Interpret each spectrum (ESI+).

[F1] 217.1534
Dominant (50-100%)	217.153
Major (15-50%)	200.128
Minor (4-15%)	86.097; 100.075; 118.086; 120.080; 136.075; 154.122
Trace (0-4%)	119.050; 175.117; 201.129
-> Ion C10H21N2O3+, likely [M+H]+ of C10H20N2O3; structure open. Likely class: Carboxylic acids and derivatives. (p = 0.98). It comes off at 101 s.
Ranked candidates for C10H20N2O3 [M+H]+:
2-(5-aminopentanoylamino)-3-methylbutanoic acid, CC(C)C(NC(=O)CCCCN)C(=O)O 34%
none of these 66%
Fragment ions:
217.153 precursor
200.128 C10H18NO3+ (loss of NH3)
154.122 C9H16NO+ (loss of CH5NO2)
136.075 C8H10NO+ (loss of C2H11NO2)
120.080 C8H10N+ (loss of C2H11NO3)
119.050 C8H7O+ (loss of C2H14N2O2)
118.086 C5H12NO2+ (loss of C5H9NO)
100.075 C5H10NO+
86.097 C5H12N+

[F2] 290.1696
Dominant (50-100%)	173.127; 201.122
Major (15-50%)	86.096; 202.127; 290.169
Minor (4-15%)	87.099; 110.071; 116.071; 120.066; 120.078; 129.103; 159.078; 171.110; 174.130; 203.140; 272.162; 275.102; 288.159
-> Ion C12H24N3O5+, likely [M+H]+ of C12H23N3O5; structure open. (p = 0.96). It comes off at 102 s.
Fragment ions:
290.169 precursor
203.140 C9H19N2O3+ (loss of C3H5NO2)
201.122 C9H17N2O3+ (loss of C3H7NO2)
173.127 C8H17N2O2+
116.071 C5H10NO2+
110.071 C5H8N3+
86.096 C5H12N+

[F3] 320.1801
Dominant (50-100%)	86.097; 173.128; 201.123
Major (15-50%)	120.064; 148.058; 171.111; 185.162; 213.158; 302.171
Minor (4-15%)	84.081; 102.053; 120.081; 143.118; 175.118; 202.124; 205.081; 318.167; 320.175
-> Ion C13H26N3O6+, likely [M+H]+ of C13H25N3O6; structure open. (p = 0.93). It comes off at 102 s.
Ranked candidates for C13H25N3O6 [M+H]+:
Ser-Leu-Thr, CC(C)CC(NC(=O)C(N)CO)C(=O)NC(C(=O)O)C(C)O 6%
Ser-Ile-Thr, CCC(C)C(NC(=O)C(N)CO)C(=O)NC(C(=O)O)C(C)O 4%
none of these 90%
Fragment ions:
302.171 C13H24N3O5+ (loss of H2O)
213.158 C11H21N2O2+
205.081 C7H13N2O5+
201.123 C9H17N2O3+
173.128 C8H17N2O2+
143.118 C7H15N2O+
120.081 C8H10N+
86.097 C5H12N+
84.081 C5H10N+

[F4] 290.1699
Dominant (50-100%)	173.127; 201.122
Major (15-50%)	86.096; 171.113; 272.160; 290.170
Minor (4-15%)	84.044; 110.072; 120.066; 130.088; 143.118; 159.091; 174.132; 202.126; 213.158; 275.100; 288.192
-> Ion C12H24N3O5+, likely [M+H]+ of C12H23N3O5; structure open. (p = 0.98). It comes off at 103 s.
Fragment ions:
290.170 precursor
272.160 C12H22N3O4+ (loss of H2O)
213.158 C11H21N2O2+ (loss of CH3NO3)
201.122 C9H17N2O3+ (loss of C3H7NO2)
173.127 C8H17N2O2+
171.113 C8H15N2O2+
159.091 C10H11N2+
143.118 C7H15N2O+
86.096 C5H12N+
84.044 C4H6NO+

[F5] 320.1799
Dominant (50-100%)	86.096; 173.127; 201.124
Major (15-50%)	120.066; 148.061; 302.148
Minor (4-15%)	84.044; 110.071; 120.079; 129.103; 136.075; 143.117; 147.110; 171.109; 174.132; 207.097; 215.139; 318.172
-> Ion C13H26N3O6+, likely [M+H]+ of C13H25N3O6; structure open. (p = 0.96). It comes off at 103 s.
Ranked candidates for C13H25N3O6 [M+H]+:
Ser-Leu-Thr, CC(C)CC(NC(=O)C(N)CO)C(=O)NC(C(=O)O)C(C)O 6%
Leu-Ser-Thr, CC(C)CC(N)C(=O)NC(CO)C(=O)NC(C(=O)O)C(C)O 4%
none of these 90%
Fragment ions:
302.148 C13H22N2O6+•
215.139 C10H19N2O3+
207.097 C7H15N2O5+
201.124 C12H15N3+•
173.127 C8H17N2O2+
148.061 C5H10NO4+
143.117 C7H15N2O+
136.075 C8H10NO+
120.066 C4H10NO3+
110.071 C5H8N3+
86.096 C5H12N+
84.044 C4H6NO+

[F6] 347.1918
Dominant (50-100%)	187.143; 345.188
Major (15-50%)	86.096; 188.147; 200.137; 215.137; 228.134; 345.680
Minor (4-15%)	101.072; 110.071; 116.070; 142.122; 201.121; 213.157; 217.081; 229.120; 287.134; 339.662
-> Ion C14H27N4O6+, likely [M+H]+ of C14H26N4O6; structure open. Likely class: Polypeptides. (p = 0.97). It comes off at 104 s.
Fragment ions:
287.134 C11H19N4O5+ (loss of C3H8O)
229.120 C13H15N3O+•
228.134 C10H18N3O3+
217.081 C8H13N2O5+
215.137 C10H19N2O3+
200.137 C9H18N3O2+
187.143 C9H19N2O2+
142.122 C8H16NO+
116.070 C5H10NO2+
110.071 C5H8N3+
101.072 C4H9N2O+
86.096 C5H12N+

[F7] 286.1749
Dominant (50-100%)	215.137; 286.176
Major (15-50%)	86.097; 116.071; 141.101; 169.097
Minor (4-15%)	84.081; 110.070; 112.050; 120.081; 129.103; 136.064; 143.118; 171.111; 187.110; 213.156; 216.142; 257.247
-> Ion C13H24N3O4+, likely [M+H]+ of C13H23N3O4; structure open. (p = 0.97). It comes off at 104 s.
Fragment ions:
286.176 precursor
215.137 C10H19N2O3+ (loss of C3H5NO)
169.097 C8H13N2O2+
143.118 C7H15N2O+
141.101 C7H13N2O+
129.103 C6H13N2O+
120.081 C8H10N+
116.071 C5H10NO2+
112.050 C4H6N3O+
110.070 C5H8N3+
86.097 C5H12N+
84.081 C5H10N+

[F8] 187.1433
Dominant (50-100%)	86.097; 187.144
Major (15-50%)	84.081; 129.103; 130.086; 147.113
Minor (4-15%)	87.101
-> Ion formula C9H19N2O2+; adduct and structure open. Possibly formed in the source. (p = 0.99). It comes off at 104 s.
Fragment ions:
187.144 precursor
147.113 C6H15N2O2+ (loss of C3H4)
130.086 C6H12NO2+ (loss of C3H7N)
129.103 C6H13N2O+ (loss of C3H6O)
86.097 C5H12N+
84.081 C5H10N+

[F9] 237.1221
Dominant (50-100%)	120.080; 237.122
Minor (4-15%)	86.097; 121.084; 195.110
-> Ion C12H17N2O3+, likely [M+H]+ of C12H16N2O3; structure open. Likely class: Carboxylic acids and derivatives. (p = 0.96). It comes off at 105 s.
Fragment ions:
237.122 precursor
120.080 C8H10N+
86.097 C5H12N+

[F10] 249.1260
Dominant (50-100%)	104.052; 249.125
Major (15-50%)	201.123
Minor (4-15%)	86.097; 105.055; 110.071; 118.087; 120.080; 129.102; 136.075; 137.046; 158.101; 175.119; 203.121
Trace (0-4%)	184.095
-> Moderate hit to met-val, S(C)CCC(N)C(=O)NC(C(=O)O)C(C)C; C10H20N2O3S as [M+H]+. The formula is firmer than the structure. Class: Carboxylic acids and derivatives. It comes off at 106 s.
Fragment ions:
249.125 precursor
203.121 C9H19N2OS+ (loss of CH2O2)
201.123 C9H17N2O3+ (loss of CH4S)
184.095 C9H14NO3+ (loss of CH7NS)
158.101 C8H16NS+ (loss of C2H5NO3)
136.075 C8H10NO+
129.102 C6H13N2O+
120.080 C8H10N+
118.087 C5H12NO2+
104.052 C4H10NS+
86.097 C5H12N+

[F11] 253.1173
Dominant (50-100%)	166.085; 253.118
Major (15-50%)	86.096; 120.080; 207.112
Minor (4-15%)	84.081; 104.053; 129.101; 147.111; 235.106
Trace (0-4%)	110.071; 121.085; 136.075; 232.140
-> Formula C12H16N2O4, ion [M+H]+. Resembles Ser-phe (NC(CO)C(=O)NC(Cc1ccccc1)C(=O)O) but not peak for peak; possibly an isomer. Class: Organic acids and derivatives / Carboxylic acids and derivatives. It comes off at 109 s.
Fragment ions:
253.118 precursor
235.106 C12H15N2O3+ (loss of H2O)
207.112 C11H15N2O2+ (loss of CH2O2)
166.085 C9H12NO2+ (loss of C3H5NO2)
136.075 C8H10NO+
129.101 C6H13N2O+
120.080 C8H10N+
86.096 C5H12N+
84.081 C5H10N+

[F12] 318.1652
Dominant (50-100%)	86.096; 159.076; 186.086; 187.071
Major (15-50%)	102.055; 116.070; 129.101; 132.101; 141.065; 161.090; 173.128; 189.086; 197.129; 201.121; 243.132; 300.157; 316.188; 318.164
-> Ion C13H24N3O6+, likely [M+H]+ of C13H23N3O6; structure open. (p = 0.99). It comes off at 110 s.
Fragment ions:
318.164 precursor
243.132 C11H19N2O4+ (loss of C2H5NO2)
197.129 C10H17N2O2+
189.086 C7H13N2O4+
187.071 C7H11N2O4+
186.086 C7H12N3O3+
173.128 C8H17N2O2+
159.076 C6H11N2O3+
141.065 C6H9N2O2+
132.101 C6H14NO2+
129.101 C6H13N2O+
116.070 C5H10NO2+
102.055 C4H8NO2+
86.096 C5H12N+

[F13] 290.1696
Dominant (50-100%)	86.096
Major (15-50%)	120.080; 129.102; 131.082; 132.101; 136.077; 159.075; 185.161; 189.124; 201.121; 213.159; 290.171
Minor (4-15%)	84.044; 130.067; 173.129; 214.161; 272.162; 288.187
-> Ion C12H24N3O5+, likely [M+H]+ of C12H23N3O5; structure open. (p = 0.94). It comes off at 110 s.
Fragment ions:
290.171 precursor
213.159 C11H21N2O2+ (loss of CH3NO3)
189.124 C8H17N2O3+
173.129 C8H17N2O2+
159.075 C6H11N2O3+
132.101 C6H14NO2+
131.082 C5H11N2O2+
129.102 C6H13N2O+
120.080 C8H10N+
86.096 C5H12N+
84.044 C4H6NO+

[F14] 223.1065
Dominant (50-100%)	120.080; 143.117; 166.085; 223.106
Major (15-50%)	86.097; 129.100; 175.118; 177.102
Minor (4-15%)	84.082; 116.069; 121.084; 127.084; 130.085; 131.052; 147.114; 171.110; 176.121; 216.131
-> Glycyl-phenylalanine, NCC(=O)NC(Cc1ccccc1)C(=O)O or a close isomer (C11H14N2O3, [M+H]+). Likely class: Carboxylic acids and derivatives. (p = 0.95). It comes off at 112 s.
Ranked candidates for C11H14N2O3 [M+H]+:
Glycyl-phenylalanine, NCC(=O)NC(Cc1ccccc1)C(=O)O 95%
none of these 5%
Fragment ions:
223.106 precursor
177.102 C10H13N2O+ (loss of CH2O2)
166.085 C9H12NO2+ (loss of C2H3NO)
130.085 C6H12NO2+ (loss of C5H3NO)
120.080 C8H10N+
86.097 C5H12N+

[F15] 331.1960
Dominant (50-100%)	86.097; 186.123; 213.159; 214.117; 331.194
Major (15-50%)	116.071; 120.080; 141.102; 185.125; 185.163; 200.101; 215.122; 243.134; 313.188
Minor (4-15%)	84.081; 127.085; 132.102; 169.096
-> No confident match or formula. It comes off at 113 s.

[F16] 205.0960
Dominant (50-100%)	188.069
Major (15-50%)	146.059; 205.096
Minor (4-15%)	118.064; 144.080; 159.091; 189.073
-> Neutral formula C11H12N2O2 ([M+H]+); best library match Tryptophan, SMILES [nH]1cc(CC(N)C(=O)O)c2ccccc12. Alternative with the same formula: O=C(O)CNCc1c[nH]c2ccccc12. Class: Organoheterocyclic compounds > Indoles and derivatives. It comes off at 114 s.
Fragment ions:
205.096 precursor
188.069 C11H10NO2+ (loss of NH3)
159.091 C10H11N2+ (loss of CH2O2)
146.059 C9H8NO+ (loss of C2H5NO)
144.080 C10H10N+ (loss of CH3NO2)
118.064 C8H8N+ (loss of C3H5NO2)

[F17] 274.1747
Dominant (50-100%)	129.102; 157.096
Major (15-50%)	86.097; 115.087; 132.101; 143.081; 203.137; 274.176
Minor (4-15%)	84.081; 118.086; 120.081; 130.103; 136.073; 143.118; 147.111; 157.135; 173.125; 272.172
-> Ion C12H24N3O4+, likely [M+H]+ of C12H23N3O4; structure open. (p = 0.98). It comes off at 114 s.
Fragment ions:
274.176 precursor
203.137 C9H19N2O3+ (loss of C3H5NO)
157.096 C7H13N2O2+
147.111 C6H15N2O2+
143.118 C7H15N2O+
143.081 C6H11N2O2+
132.101 C6H14NO2+
129.102 C6H13N2O+
120.081 C8H10N+
118.086 C5H12NO2+
115.087 C5H11N2O+
86.097 C5H12N+
84.081 C5H10N+

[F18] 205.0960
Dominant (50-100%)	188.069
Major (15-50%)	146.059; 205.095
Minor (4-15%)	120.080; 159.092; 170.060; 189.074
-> Tryptophan, C11H12N2O2, [M+H]+, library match (level 2). SMILES NC(Cc1c[nH]c2ccccc12)C(=O)O Could also be O=C(O)CNCc1c[nH]c2ccccc12. Class: Organoheterocyclic compounds / Indoles and derivatives. It comes off at 115 s.
Fragment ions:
205.095 precursor
188.069 C11H10NO2+ (loss of NH3)
170.060 C11H8NO+ (loss of H2O + NH3)
159.092 C10H11N2+ (loss of CH2O2)
146.059 C9H8NO+ (loss of C2H5NO)

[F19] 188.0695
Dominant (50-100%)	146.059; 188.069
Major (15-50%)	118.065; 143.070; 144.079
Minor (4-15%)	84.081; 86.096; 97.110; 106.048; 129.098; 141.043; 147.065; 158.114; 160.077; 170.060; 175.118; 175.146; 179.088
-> Ion formula C11H10NO2+; adduct and structure open. (p = 0.99). It comes off at 116 s.
Fragment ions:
188.069 precursor
170.060 C11H8NO+ (loss of H2O)
146.059 C9H8NO+ (loss of C2H2O)
144.079 C10H10N+ (loss of CO2)
118.065 C8H8N+ (loss of C3H2O2)

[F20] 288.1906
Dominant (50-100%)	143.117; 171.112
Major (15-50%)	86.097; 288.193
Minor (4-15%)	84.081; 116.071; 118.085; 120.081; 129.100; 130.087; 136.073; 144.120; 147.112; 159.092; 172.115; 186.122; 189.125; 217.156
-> Ion C13H26N3O4+, likely [M+H]+ of C13H25N3O4; structure open. (p = 0.95). It comes off at 116 s.
Ranked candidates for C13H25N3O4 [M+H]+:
Gly-Ile-Val, CCC(C)C(NC(=O)CN)C(=O)NC(C(=O)O)C(C)C 17%
Gly-Leu-Val, CC(C)CC(NC(=O)CN)C(=O)NC(C(=O)O)C(C)C 9%
Gly-Val-Ile, CCC(C)C(NC(=O)C(NC(=O)CN)C(C)C)C(=O)O 3%
none of these 71%
Fragment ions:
288.193 precursor
217.156 C13H19N3+•
171.112 C8H15N2O2+
159.092 C10H11N2+
147.112 C6H15N2O2+
143.117 C7H15N2O+
130.087 C6H12NO2+
120.081 C8H10N+
118.085 C5H12NO2+
116.071 C5H10NO2+
86.097 C5H12N+
84.081 C5H10N+

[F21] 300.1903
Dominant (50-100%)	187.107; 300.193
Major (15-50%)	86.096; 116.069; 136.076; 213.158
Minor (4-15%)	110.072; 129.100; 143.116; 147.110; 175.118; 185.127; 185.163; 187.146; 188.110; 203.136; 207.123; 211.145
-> Ion C14H26N3O4+, likely [M+H]+ of C14H25N3O4; structure open. (p = 0.94). It comes off at 116 s.
Ranked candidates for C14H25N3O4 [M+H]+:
Ile-Pro-Ala, CCC(C)C(N)C(=O)N1CCCC1C(=O)NC(C)C(=O)O 15%
Leu-Pro-Ala, CC(C)CC(N)C(=O)N1CCCC1C(=O)NC(C)C(=O)O 10%
none of these 75%
Fragment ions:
300.193 precursor
213.158 C11H21N2O2+ (loss of C3H5NO2)
211.145 C11H19N2O2+ (loss of C3H7NO2)
187.107 C8H15N2O3+
185.127 C9H17N2O2+
143.116 C7H15N2O+
136.076 C8H10NO+
110.072 C5H8N3+
86.096 C5H12N+

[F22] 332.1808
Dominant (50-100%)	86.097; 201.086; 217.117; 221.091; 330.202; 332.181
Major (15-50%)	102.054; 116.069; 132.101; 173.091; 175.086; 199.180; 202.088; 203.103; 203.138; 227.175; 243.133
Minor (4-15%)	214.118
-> Ion C14H26N3O6+, likely [M+H]+ of C14H25N3O6; structure open. (p = 0.96). It comes off at 119 s.
Ranked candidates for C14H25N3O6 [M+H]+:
Glu-Ala-Leu, CC(C)CC(NC(=O)C(C)NC(=O)C(N)CCC(=O)O)C(=O)O 7%
Glu-Ala-Ile, CCC(C)C(NC(=O)C(C)NC(=O)C(N)CCC(=O)O)C(=O)O 4%
none of these 89%
Fragment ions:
332.181 precursor
243.133 C11H19N2O4+ (loss of C3H7NO2)
227.175 C12H23N2O2+
221.091 C11H13N2O3+
217.117 C9H17N2O4+
214.118 C9H16N3O3+
203.138 C9H19N2O3+
203.103 C8H15N2O4+
201.086 C8H13N2O4+
199.180 C11H23N2O+
175.086 C10H11N2O+
173.091 C7H13N2O3+
132.101 C6H14NO2+
116.069 C5H10NO2+
102.054 C4H8NO2+
86.097 C5H12N+

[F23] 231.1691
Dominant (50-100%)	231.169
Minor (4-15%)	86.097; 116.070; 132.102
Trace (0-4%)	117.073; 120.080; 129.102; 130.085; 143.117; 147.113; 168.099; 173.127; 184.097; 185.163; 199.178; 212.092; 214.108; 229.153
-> Ion C11H23N2O3+, likely [M+H]+ of C11H22N2O3; structure open. Likely class: Carboxylic acids and derivatives. (p = 0.94). It comes off at 119 s.
Ranked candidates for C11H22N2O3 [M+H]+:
Valylleucine, CC(C)CC(NC(=O)C(N)C(C)C)C(=O)O 7%
ValylIsoleucine, CCC(C)C(NC(=O)C(N)C(C)C)C(=O)O 7%
Leucylvaline, CC(C)CC(N)C(=O)NC(C(=O)O)C(C)C 5%
CCCCNCC(=O)NC(C(=O)O)C(C)C 3%
2-(5-aminopentanoylamino)-4-methylpentanoic acid, CC(C)CC(NC(=O)CCCCN)C(=O)O 3%
none of these 75%
Fragment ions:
231.169 precursor
173.127 C8H17N2O2+ (loss of C3H6O)
147.113 C6H15N2O2+ (loss of C5H8O)
143.117 C7H15N2O+ (loss of C4H8O2)
132.102 C6H14NO2+ (loss of C5H9NO)
130.085 C6H12NO2+
129.102 C6H13N2O+
120.080 C8H10N+
116.070 C5H10NO2+
86.097 C5H12N+

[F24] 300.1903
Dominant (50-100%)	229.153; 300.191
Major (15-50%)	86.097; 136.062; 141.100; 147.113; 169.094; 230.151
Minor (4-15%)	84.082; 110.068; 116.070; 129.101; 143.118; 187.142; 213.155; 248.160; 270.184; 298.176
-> Ion C14H26N3O4+, likely [M+H]+ of C14H25N3O4; structure open. (p = 0.94). It comes off at 121 s.
Ranked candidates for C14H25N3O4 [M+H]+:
Ala-Pro-Ile, CCC(C)C(NC(=O)C1CCCN1C(=O)C(C)N)C(=O)O 14%
Ala-Pro-Leu, CC(C)CC(NC(=O)C1CCCN1C(=O)C(C)N)C(=O)O 7%
none of these 79%
Fragment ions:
300.191 precursor
248.160 C10H22N3O4+ (loss of C4H4)
229.153 C11H21N2O3+ (loss of C3H5NO)
147.113 C6H15N2O2+
143.118 C7H15N2O+
136.062 C7H8N2O+•
129.101 C6H13N2O+
116.070 C5H10NO2+
86.097 C5H12N+
84.082 C5H10N+

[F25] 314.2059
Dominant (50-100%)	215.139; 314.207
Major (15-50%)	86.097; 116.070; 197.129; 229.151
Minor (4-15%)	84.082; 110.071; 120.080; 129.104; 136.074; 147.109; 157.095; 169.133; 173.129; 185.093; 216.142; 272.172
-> Ion C15H28N3O4+, likely [M+H]+ of C15H27N3O4; structure open. (p = 0.93). It comes off at 122 s.
Ranked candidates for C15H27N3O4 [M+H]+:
Val-Pro-Val, CC(C)C(N)C(=O)N1CCCC1C(=O)NC(C(=O)O)C(C)C 10%
none of these 90%
Fragment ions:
314.207 precursor
215.139 C10H19N2O3+ (loss of C5H9NO)
197.129 C10H17N2O2+
173.129 C8H17N2O2+
169.133 C9H17N2O+
136.074 C8H10NO+
120.080 C8H10N+
116.070 C5H10NO2+
110.071 C5H8N3+
86.097 C5H12N+
84.082 C5H10N+

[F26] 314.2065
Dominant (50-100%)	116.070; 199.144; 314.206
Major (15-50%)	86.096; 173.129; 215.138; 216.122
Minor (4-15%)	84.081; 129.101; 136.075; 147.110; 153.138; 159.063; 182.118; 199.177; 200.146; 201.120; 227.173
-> Ion C15H28N3O4+, likely [M+H]+ of C15H27N3O4; structure open. (p = 0.97). It comes off at 125 s.
Fragment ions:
314.206 precursor
227.173 C12H23N2O2+ (loss of C3H5NO2)
216.122 C10H18NO4+ (loss of C5H10N2)
215.138 C10H19N2O3+ (loss of C5H9NO)
199.144 C10H19N2O2+
182.118 C10H16NO2+
173.129 C8H17N2O2+
153.138 C9H17N2+
136.075 C8H10NO+
129.101 C6H13N2O+
116.070 C5H10NO2+
86.096 C5H12N+
84.081 C5H10N+

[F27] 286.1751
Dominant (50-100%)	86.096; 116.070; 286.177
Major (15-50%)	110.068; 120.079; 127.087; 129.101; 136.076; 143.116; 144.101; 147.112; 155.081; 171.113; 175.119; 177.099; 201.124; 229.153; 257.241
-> Ion C13H24N3O4+, likely [M+H]+ of C13H23N3O4; structure open. (p = 0.99). It comes off at 126 s.
Ranked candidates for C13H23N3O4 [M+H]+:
CC(C)CC(N)C(=O)NCC(=O)N1CCCC1C(=O)O 7%
Gly-Leu-Pro, CC(C)CC(NC(=O)CN)C(=O)N1CCCC1C(=O)O 5%
Gly-Ile-Pro, CCC(C)C(NC(=O)CN)C(=O)N1CCCC1C(=O)O 4%
none of these 84%
Fragment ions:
286.177 precursor
229.153 C11H21N2O3+ (loss of C2H3NO)
201.124 C9H17N2O3+ (loss of C4H7NO)
171.113 C8H15N2O2+
155.081 C7H11N2O2+
147.112 C6H15N2O2+
144.101 C7H14NO2+
136.076 C8H10NO+
129.101 C6H13N2O+
127.087 C6H11N2O+
120.079 C8H10N+
116.070 C5H10NO2+
86.096 C5H12N+

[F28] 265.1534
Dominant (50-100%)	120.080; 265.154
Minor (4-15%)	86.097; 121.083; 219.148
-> Putatively Phenylalanylvaline (C14H20N2O3, [M+H]+): CC(C)C(NC(=O)C(N)Cc1ccccc1)C(=O)O. Compound class: Organic acids and derivatives / Carboxylic acids and derivatives. It comes off at 127 s.
Fragment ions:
265.154 precursor
219.148 C13H19N2O+ (loss of CH2O2)
120.080 C8H10N+ phenylalanine immonium
86.097 C5H12N+

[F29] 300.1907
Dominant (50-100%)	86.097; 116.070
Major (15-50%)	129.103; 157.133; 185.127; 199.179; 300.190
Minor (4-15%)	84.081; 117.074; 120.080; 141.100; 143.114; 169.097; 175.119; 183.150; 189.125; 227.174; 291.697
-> Ion C14H26N3O4+, likely [M+H]+ of C14H25N3O4; structure open. (p = 0.96). It comes off at 127 s.
Fragment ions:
300.190 precursor
227.174 C12H23N2O2+ (loss of C2H3NO2)
199.179 C11H23N2O+
189.125 C11H15N3+•
185.127 C9H17N2O2+
169.097 C8H13N2O2+
157.133 C8H17N2O+
120.080 C8H10N+
116.070 C5H10NO2+
86.097 C5H12N+
84.081 C5H10N+

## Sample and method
Sample origin: Mus musculus
MS platform: maXis
Sample metadata: material: feces; genotype: wild type; treatment: high-fat diet; extract: ethanol-water (9:1); strain: C57Bl/6; time: 11 months; health: NASH, obesity, HCC; antibiotics: none; method: reverse phase C18, ESI positive, maXis Impact HD
Study: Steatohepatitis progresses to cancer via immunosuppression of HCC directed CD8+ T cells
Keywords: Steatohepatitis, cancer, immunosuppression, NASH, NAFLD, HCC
